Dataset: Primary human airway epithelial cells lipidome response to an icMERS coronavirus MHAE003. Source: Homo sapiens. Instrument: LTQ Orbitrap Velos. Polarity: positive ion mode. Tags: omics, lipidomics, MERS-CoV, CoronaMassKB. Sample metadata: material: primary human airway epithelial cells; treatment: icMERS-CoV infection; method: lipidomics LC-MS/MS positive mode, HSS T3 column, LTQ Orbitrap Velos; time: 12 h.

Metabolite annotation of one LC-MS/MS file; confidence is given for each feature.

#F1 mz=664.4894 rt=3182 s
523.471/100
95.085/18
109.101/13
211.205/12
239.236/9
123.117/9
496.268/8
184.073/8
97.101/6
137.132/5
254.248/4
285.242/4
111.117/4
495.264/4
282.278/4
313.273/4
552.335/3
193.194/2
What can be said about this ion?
The ion is C35H71NO8P+.
Peak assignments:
- 95.085 C7H11+
- 97.101 C7H13+
- 109.101 C8H13+
- 111.117 C8H15+
- 123.117 C9H15+
- 137.132 C10H17+
- 184.073 C5H15NO4P+
- 211.205 C14H27O+
- 239.236 C16H31O+
- 254.248 C16H32NO+
- 285.242 C17H33O3+
- 523.471 C33H63O4+ loss of C2H8NO4P

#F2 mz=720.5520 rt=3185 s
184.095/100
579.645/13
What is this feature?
The ion is C39H79NO8P+.
Peak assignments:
- 184.095 C9H14NO3+

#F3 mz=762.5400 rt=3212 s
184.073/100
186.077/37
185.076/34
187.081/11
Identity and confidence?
Lipid: PC O-36:7 (C44H76NO7P, [M+H]+).
Peak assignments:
- 184.073 C5H15NO4P+

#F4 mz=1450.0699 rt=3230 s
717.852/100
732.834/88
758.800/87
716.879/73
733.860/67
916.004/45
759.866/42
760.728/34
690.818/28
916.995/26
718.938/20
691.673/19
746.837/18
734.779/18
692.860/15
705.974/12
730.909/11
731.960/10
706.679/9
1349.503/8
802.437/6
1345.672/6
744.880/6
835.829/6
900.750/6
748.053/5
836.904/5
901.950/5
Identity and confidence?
Not annotated.

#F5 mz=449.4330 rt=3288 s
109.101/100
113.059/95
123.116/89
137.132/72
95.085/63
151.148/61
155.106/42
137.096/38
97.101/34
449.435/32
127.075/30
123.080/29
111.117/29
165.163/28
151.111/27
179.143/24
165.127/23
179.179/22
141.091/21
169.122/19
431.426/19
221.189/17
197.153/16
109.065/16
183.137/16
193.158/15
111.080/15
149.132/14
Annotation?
The ion is best explained as C30H57O2+.
Peak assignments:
- 95.085 C7H11+
- 97.101 C7H13+
- 109.065 C7H9O+
- 109.101 C8H13+
- 111.080 C7H11O+
- 111.117 C8H15+
- 113.059 C6H9O2+
- 123.080 C8H11O+
- 123.116 C9H15+
- 127.075 C7H11O2+
- 137.096 C9H13O+
- 137.132 C10H17+
- 141.091 C8H13O2+
- 149.132 C11H17+
- 151.111 C10H15O+
- 151.148 C11H19+
- 155.106 C9H15O2+
- 165.127 C11H17O+
- 165.163 C12H21+
- 169.122 C10H17O2+
- 179.143 C12H19O+
- 179.179 C13H23+
- 183.137 C11H19O2+
- 193.158 C13H21O+
- 197.153 C12H21O2+
- 221.189 C15H25O+
- 431.426 C30H55O+ loss of H2O
- 449.435 C30H57O2+ precursor

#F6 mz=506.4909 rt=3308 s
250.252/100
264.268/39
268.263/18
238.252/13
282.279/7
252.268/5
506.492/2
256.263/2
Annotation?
ceramide; Cer 33:1;O2; C33H65NO3; [M+H-H2O]+. Sum composition; the individual chains are not resolved.
Peak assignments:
- 238.252 C16H32N+
- 250.252 C17H32N+
- 252.268 C17H34N+
- 264.268 C18H34N+
- 268.263 C17H34NO+
- 282.279 C18H36NO+
- 506.492 C33H64NO2+ precursor

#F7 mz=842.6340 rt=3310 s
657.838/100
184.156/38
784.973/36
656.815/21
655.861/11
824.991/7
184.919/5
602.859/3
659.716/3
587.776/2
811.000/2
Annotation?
No confident match or formula.

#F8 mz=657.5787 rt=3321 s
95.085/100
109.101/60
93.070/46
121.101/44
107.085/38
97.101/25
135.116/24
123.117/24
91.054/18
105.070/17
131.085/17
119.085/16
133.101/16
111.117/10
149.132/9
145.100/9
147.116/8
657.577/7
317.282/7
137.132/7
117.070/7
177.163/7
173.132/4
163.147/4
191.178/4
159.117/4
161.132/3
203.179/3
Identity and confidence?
Ion C43H77O4+, likely [M+H-H2O]+ of C43H78O5; structure open.
Peak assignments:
- 91.054 C7H7+
- 93.070 C7H9+
- 95.085 C7H11+
- 97.101 C7H13+
- 105.070 C8H9+
- 107.085 C8H11+
- 109.101 C8H13+
- 111.117 C8H15+
- 117.070 C9H9+
- 119.085 C9H11+
- 121.101 C9H13+
- 123.117 C9H15+
- 131.085 C10H11+
- 133.101 C10H13+
- 135.116 C10H15+
- 137.132 C10H17+
- 145.100 C11H13+
- 147.116 C11H15+
- 149.132 C11H17+
- 159.117 C12H15+
- 163.147 C12H19+
- 173.132 C13H17+
- 177.163 C13H21+
- 191.178 C14H23+
- 317.282 C22H37O+
- 657.577 C43H77O4+ precursor

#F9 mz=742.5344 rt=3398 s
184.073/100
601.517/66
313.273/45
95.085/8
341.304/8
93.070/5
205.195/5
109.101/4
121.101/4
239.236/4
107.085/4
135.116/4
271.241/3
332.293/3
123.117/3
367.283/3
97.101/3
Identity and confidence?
The ion is C41H77NO8P+.
Peak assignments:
- 93.070 C7H9+
- 95.085 C7H11+
- 109.101 C8H13+
- 121.101 C9H13+
- 184.073 C5H15NO4P+
- 205.195 C15H25+
- 239.236 C16H31O+
- 313.273 C19H37O3+
- 341.304 C21H41O3+
- 601.517 C39H69O4+ loss of C2H8NO4P

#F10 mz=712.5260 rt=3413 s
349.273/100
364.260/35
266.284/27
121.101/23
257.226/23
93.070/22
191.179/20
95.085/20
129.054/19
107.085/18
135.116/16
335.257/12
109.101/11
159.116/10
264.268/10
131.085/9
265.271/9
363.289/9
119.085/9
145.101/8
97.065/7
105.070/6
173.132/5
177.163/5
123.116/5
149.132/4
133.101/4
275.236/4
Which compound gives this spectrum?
The ion is C40H75NO7P+.
Peak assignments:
- 93.070 C7H9+
- 95.085 C7H11+
- 97.065 C6H9O+
- 105.070 C8H9+
- 107.085 C8H11+
- 109.101 C8H13+
- 119.085 C9H11+
- 121.101 C9H13+
- 123.116 C9H15+
- 129.054 C6H9O3+
- 131.085 C10H11+
- 133.101 C10H13+
- 135.116 C10H15+
- 145.101 C11H13+
- 149.132 C11H17+
- 159.116 C12H15+
- 173.132 C13H17+
- 177.163 C13H21+
- 191.179 C14H23+
- 257.226 C19H29+
- 264.268 C18H34N+
- 266.284 C18H36N+
- 275.236 C19H31O+
- 335.257 C21H35O3+
- 349.273 C22H37O3+
- 363.289 C23H39O3+
- 364.260 C18H39NO4P+

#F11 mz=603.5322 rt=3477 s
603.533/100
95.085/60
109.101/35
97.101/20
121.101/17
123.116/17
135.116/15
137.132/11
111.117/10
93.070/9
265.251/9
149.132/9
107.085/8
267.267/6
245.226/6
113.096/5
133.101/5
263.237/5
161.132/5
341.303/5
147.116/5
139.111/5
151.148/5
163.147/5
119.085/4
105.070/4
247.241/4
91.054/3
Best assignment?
Ion C39H71O4+, likely [M+H-H2O]+ of C39H72O5; structure open. Likely class: Glycerolipids.
Peak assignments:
- 91.054 C7H7+
- 93.070 C7H9+
- 95.085 C7H11+
- 97.101 C7H13+
- 105.070 C8H9+
- 107.085 C8H11+
- 109.101 C8H13+
- 111.117 C8H15+
- 113.096 C7H13O+
- 119.085 C9H11+
- 121.101 C9H13+
- 123.116 C9H15+
- 133.101 C10H13+
- 135.116 C10H15+
- 137.132 C10H17+
- 139.111 C9H15O+
- 147.116 C11H15+
- 149.132 C11H17+
- 151.148 C11H19+
- 161.132 C12H17+
- 163.147 C12H19+
- 245.226 C18H29+
- 247.241 C18H31+
- 263.237 C18H31O+
- 265.251 C18H33O+
- 267.267 C18H35O+
- 341.303 C21H41O3+
- 603.533 C39H71O4+ precursor

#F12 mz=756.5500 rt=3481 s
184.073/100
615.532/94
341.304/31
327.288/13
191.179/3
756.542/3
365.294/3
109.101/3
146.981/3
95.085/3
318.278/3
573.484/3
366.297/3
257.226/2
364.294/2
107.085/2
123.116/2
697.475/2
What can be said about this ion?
The ion is C42H79NO8P+. Likely class: Glycerophospholipids.
Peak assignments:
- 184.073 C5H15NO4P+
- 327.288 C20H39O3+
- 341.304 C21H41O3+
- 615.532 C40H71O4+ loss of C2H8NO4P
